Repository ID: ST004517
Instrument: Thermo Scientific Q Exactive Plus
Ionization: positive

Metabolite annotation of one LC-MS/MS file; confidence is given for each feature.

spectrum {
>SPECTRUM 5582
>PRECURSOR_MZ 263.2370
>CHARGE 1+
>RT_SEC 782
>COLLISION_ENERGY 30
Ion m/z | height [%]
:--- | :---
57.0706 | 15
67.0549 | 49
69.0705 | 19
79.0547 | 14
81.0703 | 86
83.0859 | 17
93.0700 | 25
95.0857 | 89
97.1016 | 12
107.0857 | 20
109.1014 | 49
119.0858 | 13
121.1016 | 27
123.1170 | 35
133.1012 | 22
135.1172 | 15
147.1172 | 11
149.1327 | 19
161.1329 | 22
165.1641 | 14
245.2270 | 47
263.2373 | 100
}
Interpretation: Composition C18H31O+; not identified further.
Fragment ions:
- m/z 263.2373 C18H31O+ precursor
- m/z 245.2270 C18H29+ loss of H2O
- m/z 165.1641 C12H21+ loss of C6H10O
- m/z 161.1329 C12H17+
- m/z 149.1327 C11H17+
- m/z 147.1172 C11H15+
- m/z 135.1172 C10H15+
- m/z 123.1170 C9H15+
- m/z 121.1016 C9H13+
- m/z 119.0858 C9H11+
- m/z 109.1014 C8H13+
- m/z 107.0857 C8H11+
- m/z 97.1016 C7H13+
- m/z 95.0857 C7H11+
- m/z 93.0700 C7H9+
- m/z 83.0859 C6H11+
- m/z 81.0703 C6H9+
- m/z 79.0547 C6H7+
- m/z 69.0705 C5H9+
- m/z 67.0549 C5H7+
- m/z 57.0706 C4H9+

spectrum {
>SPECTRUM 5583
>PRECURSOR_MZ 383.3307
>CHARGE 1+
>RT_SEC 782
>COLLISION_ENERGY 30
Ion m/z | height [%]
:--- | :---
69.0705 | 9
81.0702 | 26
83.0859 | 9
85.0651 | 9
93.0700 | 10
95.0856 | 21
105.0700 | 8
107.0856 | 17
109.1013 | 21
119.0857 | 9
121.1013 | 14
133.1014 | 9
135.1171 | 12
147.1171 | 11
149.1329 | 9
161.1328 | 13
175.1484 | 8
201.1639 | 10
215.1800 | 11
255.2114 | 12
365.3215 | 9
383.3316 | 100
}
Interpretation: Composition C27H43O+; not identified further.
Fragment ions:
- m/z 383.3316 C27H43O+ precursor
- m/z 365.3215 C27H41+ loss of H2O
- m/z 255.2114 C19H27+
- m/z 215.1800 C16H23+
- m/z 201.1639 C15H21+
- m/z 175.1484 C13H19+
- m/z 161.1328 C12H17+
- m/z 149.1329 C11H17+
- m/z 147.1171 C11H15+
- m/z 135.1171 C10H15+
- m/z 121.1013 C9H13+
- m/z 119.0857 C9H11+
- m/z 109.1013 C8H13+
- m/z 107.0856 C8H11+
- m/z 105.0700 C8H9+
- m/z 95.0856 C7H11+
- m/z 93.0700 C7H9+
- m/z 85.0651 C5H9O+
- m/z 83.0859 C6H11+
- m/z 81.0702 C6H9+
- m/z 69.0705 C5H9+

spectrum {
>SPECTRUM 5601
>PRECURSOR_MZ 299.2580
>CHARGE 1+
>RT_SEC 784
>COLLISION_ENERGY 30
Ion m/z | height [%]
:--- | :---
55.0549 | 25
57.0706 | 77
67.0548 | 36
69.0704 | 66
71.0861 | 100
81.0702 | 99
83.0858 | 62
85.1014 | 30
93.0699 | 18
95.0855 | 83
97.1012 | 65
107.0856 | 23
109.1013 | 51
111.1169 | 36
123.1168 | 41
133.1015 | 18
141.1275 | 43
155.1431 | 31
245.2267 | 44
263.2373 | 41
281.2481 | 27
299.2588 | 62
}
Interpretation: Level 4: C18H35O3+.
Fragment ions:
- m/z 299.2588 C18H35O3+ precursor
- m/z 281.2481 C18H33O2+ loss of H2O
- m/z 263.2373 C18H31O+ loss of 2 H2O
- m/z 245.2267 C18H29+ loss of 3 H2O
- m/z 155.1431 C10H19O+
- m/z 141.1275 C9H17O+
- m/z 123.1168 C9H15+
- m/z 111.1169 C8H15+
- m/z 109.1013 C8H13+
- m/z 107.0856 C8H11+
- m/z 97.1012 C7H13+
- m/z 95.0855 C7H11+
- m/z 93.0699 C7H9+
- m/z 85.1014 C6H13+
- m/z 83.0858 C6H11+
- m/z 81.0702 C6H9+
- m/z 71.0861 C5H11+
- m/z 69.0704 C5H9+
- m/z 67.0548 C5H7+
- m/z 57.0706 C4H9+
- m/z 55.0549 C4H7+

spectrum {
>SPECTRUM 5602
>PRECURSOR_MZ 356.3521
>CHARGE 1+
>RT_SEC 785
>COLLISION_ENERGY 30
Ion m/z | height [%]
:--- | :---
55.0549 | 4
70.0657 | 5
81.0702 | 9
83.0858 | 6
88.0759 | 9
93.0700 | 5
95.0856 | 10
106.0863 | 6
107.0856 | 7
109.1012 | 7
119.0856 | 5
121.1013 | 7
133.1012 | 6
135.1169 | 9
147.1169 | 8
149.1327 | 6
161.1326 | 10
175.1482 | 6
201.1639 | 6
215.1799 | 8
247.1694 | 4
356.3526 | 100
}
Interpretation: Tentative composition C22H46NO2+.
Fragment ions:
- m/z 356.3526 C22H46NO2+ precursor
- m/z 175.1482 C13H19+
- m/z 161.1326 C12H17+
- m/z 149.1327 C11H17+
- m/z 147.1169 C11H15+
- m/z 135.1169 C10H15+
- m/z 121.1013 C9H13+
- m/z 119.0856 C9H11+
- m/z 109.1012 C8H13+
- m/z 107.0856 C8H11+
- m/z 106.0863 C4H12NO2+
- m/z 95.0856 C7H11+
- m/z 93.0700 C7H9+
- m/z 88.0759 C4H10NO+
- m/z 83.0858 C6H11+
- m/z 81.0702 C6H9+
- m/z 70.0657 C4H8N+
- m/z 55.0549 C4H7+

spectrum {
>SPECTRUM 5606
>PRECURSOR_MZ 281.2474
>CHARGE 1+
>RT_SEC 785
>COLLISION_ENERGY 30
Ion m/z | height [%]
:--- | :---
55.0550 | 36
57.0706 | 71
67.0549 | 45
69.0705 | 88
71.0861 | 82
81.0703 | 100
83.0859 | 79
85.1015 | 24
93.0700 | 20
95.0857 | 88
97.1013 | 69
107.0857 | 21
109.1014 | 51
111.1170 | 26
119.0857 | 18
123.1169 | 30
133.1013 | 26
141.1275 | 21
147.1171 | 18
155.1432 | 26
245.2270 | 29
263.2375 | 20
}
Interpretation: Composition C18H33O2+; not identified further. Likely class: Fatty Acyls.
Fragment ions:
- m/z 263.2375 C18H31O+ loss of H2O
- m/z 245.2270 C18H29+ loss of 2 H2O
- m/z 155.1432 C10H19O+
- m/z 147.1171 C11H15+
- m/z 141.1275 C9H17O+
- m/z 123.1169 C9H15+
- m/z 119.0857 C9H11+
- m/z 111.1170 C8H15+
- m/z 109.1014 C8H13+
- m/z 107.0857 C8H11+
- m/z 97.1013 C7H13+
- m/z 95.0857 C7H11+
- m/z 93.0700 C7H9+
- m/z 85.1015 C6H13+
- m/z 83.0859 C6H11+
- m/z 81.0703 C6H9+
- m/z 71.0861 C5H11+
- m/z 69.0705 C5H9+
- m/z 67.0549 C5H7+
- m/z 57.0706 C4H9+
- m/z 55.0550 C4H7+

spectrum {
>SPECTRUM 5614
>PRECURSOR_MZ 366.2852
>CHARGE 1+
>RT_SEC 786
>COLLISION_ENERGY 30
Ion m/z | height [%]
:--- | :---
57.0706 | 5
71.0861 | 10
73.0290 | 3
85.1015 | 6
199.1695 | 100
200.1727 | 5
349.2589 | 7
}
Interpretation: Ion C18H40NO6+, likely [M+NH4]+ of C18H36O6; structure open.
Fragment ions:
- m/z 349.2589 C18H37O6+ loss of NH3
- m/z 199.1695 C12H23O2+
- m/z 85.1015 C6H13+
- m/z 71.0861 C5H11+
- m/z 57.0706 C4H9+
Ranked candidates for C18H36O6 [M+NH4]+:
- 2-[2-[2-(2-hydroxyethoxy)ethoxy]ethoxy]ethyl decanoate, CCCCCCCCCC(=O)OCCOCCOCCOCCO 0.43
- not listed 0.57

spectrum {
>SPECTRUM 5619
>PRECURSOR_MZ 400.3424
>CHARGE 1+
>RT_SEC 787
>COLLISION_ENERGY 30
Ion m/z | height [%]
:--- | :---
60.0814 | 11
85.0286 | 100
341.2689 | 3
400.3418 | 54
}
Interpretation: Composition C23H46NO4+; not identified further. Likely class: Fatty Acyls.
Fragment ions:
- m/z 400.3418 C23H46NO4+ precursor
- m/z 85.0286 C4H5O2+
- m/z 60.0814 C3H10N+

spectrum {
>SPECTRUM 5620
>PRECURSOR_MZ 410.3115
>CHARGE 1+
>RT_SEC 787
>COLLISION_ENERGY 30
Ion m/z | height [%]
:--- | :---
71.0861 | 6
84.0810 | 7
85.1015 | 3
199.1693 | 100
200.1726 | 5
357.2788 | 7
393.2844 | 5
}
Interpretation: Composition C20H44NO7+; not identified further.
Fragment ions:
- m/z 393.2844 C20H41O7+ loss of NH3
- m/z 199.1693 C12H23O2+
- m/z 71.0861 C5H11+

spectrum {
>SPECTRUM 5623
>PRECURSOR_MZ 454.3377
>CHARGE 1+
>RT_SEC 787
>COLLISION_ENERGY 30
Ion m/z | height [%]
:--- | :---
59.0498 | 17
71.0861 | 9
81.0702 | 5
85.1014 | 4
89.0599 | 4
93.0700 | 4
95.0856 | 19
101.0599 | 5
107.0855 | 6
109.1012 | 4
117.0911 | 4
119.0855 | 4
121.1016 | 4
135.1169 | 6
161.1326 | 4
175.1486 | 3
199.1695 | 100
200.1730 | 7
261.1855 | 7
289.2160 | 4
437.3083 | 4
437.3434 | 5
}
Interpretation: Ion C22H48NO8+, likely [M+NH4]+ of C22H44O8; structure open.
Fragment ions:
- m/z 199.1695 C12H23O2+
- m/z 135.1169 C10H15+
- m/z 119.0855 C9H11+
- m/z 117.0911 C6H13O2+
- m/z 109.1012 C8H13+
- m/z 107.0855 C8H11+
- m/z 101.0599 C5H9O2+
- m/z 95.0856 C7H11+
- m/z 81.0702 C6H9+
- m/z 71.0861 C5H11+
- m/z 59.0498 C3H7O+
Ranked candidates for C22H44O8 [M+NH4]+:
- CCCCCCCCCC(=O)OCCOCCOCCOCCOCCOCCO 0.44
- not listed 0.56

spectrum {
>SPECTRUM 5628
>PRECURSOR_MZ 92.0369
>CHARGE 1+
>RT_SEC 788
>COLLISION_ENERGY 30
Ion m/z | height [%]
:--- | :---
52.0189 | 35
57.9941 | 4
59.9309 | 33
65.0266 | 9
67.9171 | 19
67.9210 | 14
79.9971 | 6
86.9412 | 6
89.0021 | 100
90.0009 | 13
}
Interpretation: No annotation.

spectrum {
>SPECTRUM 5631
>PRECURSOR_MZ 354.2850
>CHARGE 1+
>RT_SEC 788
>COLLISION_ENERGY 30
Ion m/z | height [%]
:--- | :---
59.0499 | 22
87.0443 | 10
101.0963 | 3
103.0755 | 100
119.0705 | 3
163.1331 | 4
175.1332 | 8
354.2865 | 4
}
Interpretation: Ion C17H40NO6+, likely [M+NH4]+ of C17H36O6; structure open.
Fragment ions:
- m/z 354.2865 C17H40NO6+ precursor
- m/z 175.1332 C9H19O3+
- m/z 103.0755 C5H11O2+
- m/z 87.0443 C4H7O2+
- m/z 59.0499 C3H7O+
Ranked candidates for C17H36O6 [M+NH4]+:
- CCCCOCCOCCOCOCCOCCOCCCC 0.42
- not listed 0.58

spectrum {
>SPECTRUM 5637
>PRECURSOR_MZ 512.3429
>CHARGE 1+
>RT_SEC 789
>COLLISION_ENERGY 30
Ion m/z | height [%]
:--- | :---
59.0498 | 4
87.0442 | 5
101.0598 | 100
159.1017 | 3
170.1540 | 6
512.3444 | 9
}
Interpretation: C24H50NO10+ fits the precursor and fragments; [M+NH4]+ of C24H46O10. Structure not assigned.
Fragment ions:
- m/z 512.3444 C24H50NO10+ precursor
- m/z 170.1540 C10H20NO+
- m/z 101.0598 C5H9O2+
- m/z 87.0442 C4H7O2+
- m/z 59.0498 C3H7O+
